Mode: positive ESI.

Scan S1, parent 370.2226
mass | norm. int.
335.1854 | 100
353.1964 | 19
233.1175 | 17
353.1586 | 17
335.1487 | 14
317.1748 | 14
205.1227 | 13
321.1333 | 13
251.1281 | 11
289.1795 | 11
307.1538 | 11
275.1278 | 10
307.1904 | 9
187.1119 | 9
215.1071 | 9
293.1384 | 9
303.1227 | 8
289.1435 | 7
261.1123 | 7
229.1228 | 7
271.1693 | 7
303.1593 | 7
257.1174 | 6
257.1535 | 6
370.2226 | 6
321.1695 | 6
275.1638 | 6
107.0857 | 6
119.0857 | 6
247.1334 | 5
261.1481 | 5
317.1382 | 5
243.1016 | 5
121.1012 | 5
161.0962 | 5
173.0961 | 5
Likely formula C19H28O6 ([M+NH4]+, ion C19H32NO6+). (p = 0.98). Observed at 7.5 min.
Annotated peaks: 107.0857 C8H11+; 119.0857 C9H11+; 121.1012 C9H13+; 161.0962 C11H13O+; 173.0961 C12H13O+; 187.1119 C13H15O+; 205.1227 C13H17O2+; 251.1281 C14H19O4+; 257.1174 C16H17O3+; 257.1535 C17H21O2+; 261.1481 C16H21O3+; 271.1693 C18H23O2+ (loss of CH9NO4); 275.1278 C16H19O4+ (loss of C3H13NO2); 275.1638 C17H23O3+ (loss of C2H9NO3); 289.1435 C17H21O4+ (loss of C2H11NO2); 289.1795 C18H25O3+ (loss of CH7NO3); 293.1384 C16H21O5+ (loss of C3H11NO); 303.1593 C18H23O4+ (loss of CH9NO2); 307.1538 C17H23O5+ (loss of C2H9NO); 307.1904 C18H27O4+ (loss of CH5NO2); 317.1748 C19H25O4+ (loss of 2 H2O + NH3); 321.1695 C18H25O5+ (loss of CH7NO); 335.1854 C19H27O5+ (loss of H2O + NH3); 353.1964 C19H29O6+ (loss of NH3); 370.2226 C19H32NO6+ precursor

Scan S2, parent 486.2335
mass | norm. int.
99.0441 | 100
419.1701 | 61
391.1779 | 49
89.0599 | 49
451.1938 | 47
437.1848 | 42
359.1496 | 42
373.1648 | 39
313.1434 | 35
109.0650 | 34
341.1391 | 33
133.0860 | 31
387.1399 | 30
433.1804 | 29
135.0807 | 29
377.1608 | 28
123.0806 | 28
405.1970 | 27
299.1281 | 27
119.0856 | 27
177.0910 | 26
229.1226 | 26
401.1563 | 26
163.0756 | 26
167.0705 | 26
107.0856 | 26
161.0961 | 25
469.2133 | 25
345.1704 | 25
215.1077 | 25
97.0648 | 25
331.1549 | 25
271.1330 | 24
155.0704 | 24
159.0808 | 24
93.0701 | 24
Likely formula C23H32O10 ([M+NH4]+, ion C23H36NO10+). (p = 0.97). Observed at 7.5 min.
Annotated peaks: 89.0599 C4H9O2+; 93.0701 C7H9+; 97.0648 C6H9O+; 99.0441 C5H7O2+; 107.0856 C8H11+; 109.0650 C7H9O+; 119.0856 C9H11+; 123.0806 C8H11O+; 133.0860 C6H13O3+; 135.0807 C9H11O+; 155.0704 C8H11O3+; 159.0808 C11H11O+; 161.0961 C11H13O+; 163.0756 C10H11O2+; 167.0705 C9H11O3+; 177.0910 C11H13O2+; 215.1077 C14H15O2+; 229.1226 C15H17O2+; 341.1391 C20H21O5+; 345.1704 C20H25O5+; 359.1496 C20H23O6+; 373.1648 C21H25O6+; 377.1608 C20H25O7+; 419.1701 C22H27O8+ (loss of CH9NO2)

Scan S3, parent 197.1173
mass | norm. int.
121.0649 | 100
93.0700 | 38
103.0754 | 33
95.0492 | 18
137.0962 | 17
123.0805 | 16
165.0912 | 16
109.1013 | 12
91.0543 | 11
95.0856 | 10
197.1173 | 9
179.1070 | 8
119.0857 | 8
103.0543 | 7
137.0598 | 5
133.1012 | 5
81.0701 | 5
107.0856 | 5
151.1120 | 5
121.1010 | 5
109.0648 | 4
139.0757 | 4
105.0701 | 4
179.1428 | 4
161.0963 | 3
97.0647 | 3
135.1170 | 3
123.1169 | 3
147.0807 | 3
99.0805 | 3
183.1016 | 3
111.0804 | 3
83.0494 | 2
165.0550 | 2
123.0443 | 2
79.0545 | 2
The ion is C11H17O3+. (p = 1.00). Observed at 7.5 min.
Annotated peaks: 81.0701 C6H9+; 91.0543 C7H7+; 93.0700 C7H9+; 95.0492 C6H7O+; 95.0856 C7H11+; 103.0543 C8H7+ (loss of C3H10O3); 103.0754 C5H11O2+ (loss of C6H6O); 107.0856 C8H11+ (loss of C3H6O3); 109.0648 C7H9O+ (loss of C4H8O2); 109.1013 C8H13+ (loss of C3H4O3); 119.0857 C9H11+ (loss of C2H6O3); 121.0649 C8H9O+ (loss of C3H8O2); 121.1010 C9H13+ (loss of C2H4O3); 123.0805 C8H11O+ (loss of C3H6O2); 133.1012 C10H13+ (loss of CH2O2 + H2O); 137.0598 C8H9O2+ (loss of C3H8O); 137.0962 C9H13O+ (loss of C2H4O2); 139.0757 C8H11O2+ (loss of C3H6O); 151.1120 C10H15O+ (loss of CH2O2); 165.0912 C10H13O2+ (loss of CH4O); 179.1070 C11H15O2+ (loss of H2O); 197.1173 C11H17O3+ precursor

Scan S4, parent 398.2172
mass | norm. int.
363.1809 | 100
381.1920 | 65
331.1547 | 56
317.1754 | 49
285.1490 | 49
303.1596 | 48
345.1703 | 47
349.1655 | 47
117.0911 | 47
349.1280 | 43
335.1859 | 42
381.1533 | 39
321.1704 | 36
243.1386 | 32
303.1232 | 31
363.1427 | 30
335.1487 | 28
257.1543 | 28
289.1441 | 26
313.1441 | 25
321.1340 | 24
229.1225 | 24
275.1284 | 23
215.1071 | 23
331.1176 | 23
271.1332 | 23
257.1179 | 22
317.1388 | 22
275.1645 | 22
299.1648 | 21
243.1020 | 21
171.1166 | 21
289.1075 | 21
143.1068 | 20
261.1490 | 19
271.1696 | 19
Likely formula C20H28O7 ([M+NH4]+, ion C20H32NO7+). (p = 0.96). Observed at 7.6 min.
Annotated peaks: 117.0911 C6H13O2+; 143.1068 C8H15O2+; 171.1166 C13H15+; 215.1071 C14H15O2+; 257.1543 C17H21O2+; 261.1490 C16H21O3+; 271.1332 C17H19O3+; 271.1696 C18H23O2+; 275.1645 C17H23O3+; 285.1490 C18H21O3+; 289.1441 C17H21O4+; 299.1648 C19H23O3+ (loss of CH9NO4); 303.1232 C17H19O5+ (loss of C3H13NO2); 303.1596 C18H23O4+ (loss of C2H9NO3); 313.1441 C19H21O4+ (loss of CH11NO3); 317.1388 C18H21O5+ (loss of C2H11NO2); 317.1754 C19H25O4+ (loss of CH7NO3); 321.1340 C17H21O6+ (loss of C3H11NO); 321.1704 C18H25O5+ (loss of C2H7NO2); 331.1547 C19H23O5+ (loss of CH9NO2); 335.1487 C18H23O6+ (loss of C2H9NO); 335.1859 C19H27O5+ (loss of CH5NO2); 345.1703 C20H25O5+ (loss of 2 H2O + NH3); 349.1655 C19H25O6+ (loss of CH7NO); 363.1809 C20H27O6+ (loss of H2O + NH3); 381.1920 C20H29O7+ (loss of NH3)

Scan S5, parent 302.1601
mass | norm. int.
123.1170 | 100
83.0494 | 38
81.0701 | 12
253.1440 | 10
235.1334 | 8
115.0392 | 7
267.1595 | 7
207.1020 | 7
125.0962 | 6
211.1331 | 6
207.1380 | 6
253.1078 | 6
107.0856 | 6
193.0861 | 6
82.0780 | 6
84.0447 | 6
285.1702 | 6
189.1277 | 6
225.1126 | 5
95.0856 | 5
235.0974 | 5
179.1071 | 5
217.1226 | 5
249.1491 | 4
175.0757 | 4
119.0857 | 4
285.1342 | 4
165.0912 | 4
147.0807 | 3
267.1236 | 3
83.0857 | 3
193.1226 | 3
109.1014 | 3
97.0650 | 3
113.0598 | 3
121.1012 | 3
Tentative composition C14H24NO6+. (p = 0.83). Observed at 7.6 min.
Annotated peaks: 81.0701 C6H9+; 83.0494 C5H7O+; 95.0856 C7H11+; 107.0856 C8H11+; 115.0392 C5H7O3+; 123.1170 C9H15+; 125.0962 C8H13O+; 175.0757 C11H11O2+; 179.1071 C11H15O2+; 189.1277 C13H17O+; 193.0861 C11H13O3+; 207.1020 C12H15O3+ (loss of C2H9NO3); 207.1380 C13H19O2+ (loss of CH5NO4); 211.1331 C12H19O3+ (loss of C2H5NO3); 225.1126 C12H17O4+ (loss of C2H7NO2); 235.0974 C13H15O4+ (loss of CH9NO2); 253.1078 C13H17O5+ (loss of CH7NO)

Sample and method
Source given for the study: environmental samples
Mass spectrometer: Q Exactive
Study design: Coral reef dissolved organic matter (DOM) from Mo'orea was extracted from seawater and profiled by untargeted LC-MS/MS.
This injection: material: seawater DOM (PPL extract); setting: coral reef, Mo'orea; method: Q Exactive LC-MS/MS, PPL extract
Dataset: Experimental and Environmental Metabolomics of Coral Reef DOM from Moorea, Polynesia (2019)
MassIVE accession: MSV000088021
